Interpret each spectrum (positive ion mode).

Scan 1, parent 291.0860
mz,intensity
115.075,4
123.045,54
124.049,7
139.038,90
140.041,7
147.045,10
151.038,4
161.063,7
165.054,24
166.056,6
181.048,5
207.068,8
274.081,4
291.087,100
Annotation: [M+H]+, C15H14O6, c1(O)cc(O)c2c(c1)OC(c1ccc(O)c(O)c1)C(O)C2, epicatechin [level 2] Ambiguous: 3`,4,4`,5,7-Pentahydroxyflavan (Oc1cc(O)c2c(c1)OC(c1ccc(O)c(O)c1)CC2O) fits too. Observed at 138 s.
Peaks: m/z 123.045 C7H7O2+; m/z 139.038 C7H7O3+; m/z 147.045 C9H7O2+; m/z 151.038 C8H7O3+; m/z 165.054 C9H9O3+; m/z 291.087 precursor

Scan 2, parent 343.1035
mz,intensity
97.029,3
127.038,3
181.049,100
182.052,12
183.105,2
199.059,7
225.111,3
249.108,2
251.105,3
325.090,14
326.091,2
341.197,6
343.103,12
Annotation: The ion is C15H19O9+. Observed at 182 s.
Peaks: m/z 181.049 C9H9O4+; m/z 199.059 C9H11O5+; m/z 325.090 C15H17O8+; m/z 343.103 precursor

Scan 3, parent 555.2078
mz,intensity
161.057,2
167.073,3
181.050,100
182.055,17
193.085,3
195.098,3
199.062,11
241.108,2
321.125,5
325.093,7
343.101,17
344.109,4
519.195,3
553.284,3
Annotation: Ion C26H35O13+, likely [M+H]+ of C26H34O13; structure open. Class: Tannins. Observed at 190 s.
Peaks: m/z 181.050 C9H9O4+; m/z 325.093 C15H17O8+; m/z 343.101 C15H19O9+

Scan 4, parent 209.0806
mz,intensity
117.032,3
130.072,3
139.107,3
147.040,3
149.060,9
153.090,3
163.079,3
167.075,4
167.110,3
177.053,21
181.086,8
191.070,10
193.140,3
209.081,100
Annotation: The ion is C11H13O4+. Observed at 195 s.
Structure candidates for C11H12O4 [M+H]+, most likely first: Sinapaldehyde, COc1cc(C=CC=O)cc(OC)c1O 7%; COC(=O)C1=CC2OC1(C)C1(CC1)C2=O 6%; other 87%
Peaks: m/z 117.032 C8H5O+; m/z 149.060 C9H9O2+; m/z 153.090 C9H13O2+; m/z 177.053 C10H9O3+; m/z 181.086 C10H13O3+; m/z 191.070 C11H11O3+; m/z 209.081 precursor

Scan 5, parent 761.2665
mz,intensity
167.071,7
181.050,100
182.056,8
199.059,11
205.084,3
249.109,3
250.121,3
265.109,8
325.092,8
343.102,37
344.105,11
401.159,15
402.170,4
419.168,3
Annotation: The ion is C37H45O17+. Class: Lignan glycosides. Observed at 225 s.
Peaks: m/z 167.071 C9H11O3+; m/z 181.050 C9H9O4+; m/z 199.059 C9H11O5+; m/z 325.092 C15H17O8+; m/z 343.102 C15H19O9+; m/z 401.159 C22H25O7+

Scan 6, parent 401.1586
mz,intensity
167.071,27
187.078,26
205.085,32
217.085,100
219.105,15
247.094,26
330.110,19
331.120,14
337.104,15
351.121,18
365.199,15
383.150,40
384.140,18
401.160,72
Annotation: The ion is C22H25O7+. Observed at 227 s.
Structure candidates for C22H26O8 [M+H-H2O]+, most likely first: syringaresinol, COc1cc(C2OCC3C(c4cc(OC)c(O)c(OC)c4)OCC23)cc(OC)c1O 30%; other 70%
Peaks: m/z 167.071 C9H11O3+; m/z 205.085 C12H13O3+; m/z 217.085 C13H13O3+; m/z 330.110 C18H18O6+•; m/z 351.121 C21H19O5+; m/z 383.150 C22H23O6+; m/z 401.160 precursor

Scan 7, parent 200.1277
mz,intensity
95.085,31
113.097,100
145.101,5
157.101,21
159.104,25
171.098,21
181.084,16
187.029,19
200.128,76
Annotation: The ion is C10H18NO3+. Observed at 235 s.
Peaks: m/z 95.085 C7H11+; m/z 113.097 C7H13O+; m/z 200.128 precursor

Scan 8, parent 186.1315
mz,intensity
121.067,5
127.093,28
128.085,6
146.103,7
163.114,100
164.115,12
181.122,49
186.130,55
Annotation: Not annotated. Observed at 241 s.

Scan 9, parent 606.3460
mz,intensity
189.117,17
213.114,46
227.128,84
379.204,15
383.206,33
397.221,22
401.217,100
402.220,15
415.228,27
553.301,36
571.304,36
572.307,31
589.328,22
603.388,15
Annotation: The ion is C29H52NO12+. Class: Glycerolipids. Observed at 308 s.
Peaks: m/z 213.114 C11H17O4+; m/z 227.128 C12H19O4+; m/z 383.206 C20H31O7+; m/z 397.221 C21H33O7+; m/z 401.217 C20H33O8+; m/z 553.301 C29H45O10+; m/z 572.307 C28H46NO11+

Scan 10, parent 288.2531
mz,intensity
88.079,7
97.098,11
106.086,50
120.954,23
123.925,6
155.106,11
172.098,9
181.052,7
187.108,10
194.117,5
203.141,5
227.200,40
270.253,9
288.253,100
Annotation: Lauryl diethanolamide, CCCCCCCCCCCC(=O)N(CCO)CCO or a close isomer (C16H33NO3, [M+H]+). Class: Fatty Acyls. Observed at 318 s.
Structure candidates for C16H33NO3 [M+H]+, most likely first: Lauryl diethanolamide, CCCCCCCCCCCC(=O)N(CCO)CCO 43%; other 57%
Peaks: m/z 106.086 C4H12NO2+; m/z 155.106 C9H15O2+; m/z 227.200 C14H27O2+; m/z 288.253 precursor

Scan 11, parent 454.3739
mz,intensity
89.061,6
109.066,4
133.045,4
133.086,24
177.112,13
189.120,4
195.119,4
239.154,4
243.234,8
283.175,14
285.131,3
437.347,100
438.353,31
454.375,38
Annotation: Ion C23H52NO7+, likely [M+NH4]+ of C23H48O7; structure open. Class: Organooxygen compounds. Observed at 376 s.
Structure candidates for C23H48O7 [M+NH4]+, most likely first: CCCCCCCCCCCOCCOCCOCCOCCOCCOCCO 50%; other 50%
Peaks: m/z 89.061 C4H9O2+; m/z 133.086 C6H13O3+; m/z 177.112 C8H17O4+; m/z 283.175 C12H27O7+; m/z 437.347 C23H49O7+; m/z 454.375 precursor

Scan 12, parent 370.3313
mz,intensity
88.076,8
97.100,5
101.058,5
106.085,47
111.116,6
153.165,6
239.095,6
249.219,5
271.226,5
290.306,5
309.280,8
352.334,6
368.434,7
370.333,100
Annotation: The ion is C22H44NO3+. Observed at 406 s.
Peaks: m/z 88.076 C4H10NO+; m/z 97.100 C7H13+; m/z 106.085 C4H12NO2+; m/z 111.116 C8H15+; m/z 153.165 C11H21+; m/z 271.226 C16H31O3+; m/z 309.280 C20H37O2+; m/z 370.333 precursor

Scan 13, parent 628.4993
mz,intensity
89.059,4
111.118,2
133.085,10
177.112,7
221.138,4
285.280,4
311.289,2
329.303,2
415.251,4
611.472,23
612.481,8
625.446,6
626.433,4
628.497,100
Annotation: Ion C32H70NO10+, likely [M+NH4]+ of C32H66O10; structure open. Class: Organooxygen compounds. Observed at 430 s.
Structure candidates for C32H66O10 [M+NH4]+, most likely first: CCCCCCCCCCCCCCOCCOCCOCCOCCOCCOCCOCCOCCOCCO 47%; other 53%
Peaks: m/z 89.059 C4H9O2+; m/z 111.118 C8H15+; m/z 133.085 C6H13O3+; m/z 177.112 C8H17O4+; m/z 221.138 C10H21O5+; m/z 285.280 C18H37O2+; m/z 329.303 C20H41O3+; m/z 415.251 C18H39O10+; m/z 611.472 C32H67O10+; m/z 628.497 precursor

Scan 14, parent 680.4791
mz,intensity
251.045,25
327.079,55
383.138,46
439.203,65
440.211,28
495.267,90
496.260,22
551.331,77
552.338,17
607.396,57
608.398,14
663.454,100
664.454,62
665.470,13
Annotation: The ion is C42H67NO4P+. Class: Organic phosphoric acids and derivatives. Observed at 590 s.
Peaks: m/z 383.138 C22H24O4P+; m/z 439.203 C26H32O4P+; m/z 440.211 C26H33O4P+•; m/z 495.267 C30H40O4P+; m/z 496.260 C29H39NO4P+; m/z 551.331 C34H48O4P+; m/z 552.338 C34H49O4P+•; m/z 663.454 C42H64O4P+

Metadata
Organism: Homo sapiens
Instrument: maXis
Preparation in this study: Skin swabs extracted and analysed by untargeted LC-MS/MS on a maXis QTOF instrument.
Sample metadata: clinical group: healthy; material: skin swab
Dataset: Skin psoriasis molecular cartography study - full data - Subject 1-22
Tags: Skin, Psoriasis
Accession: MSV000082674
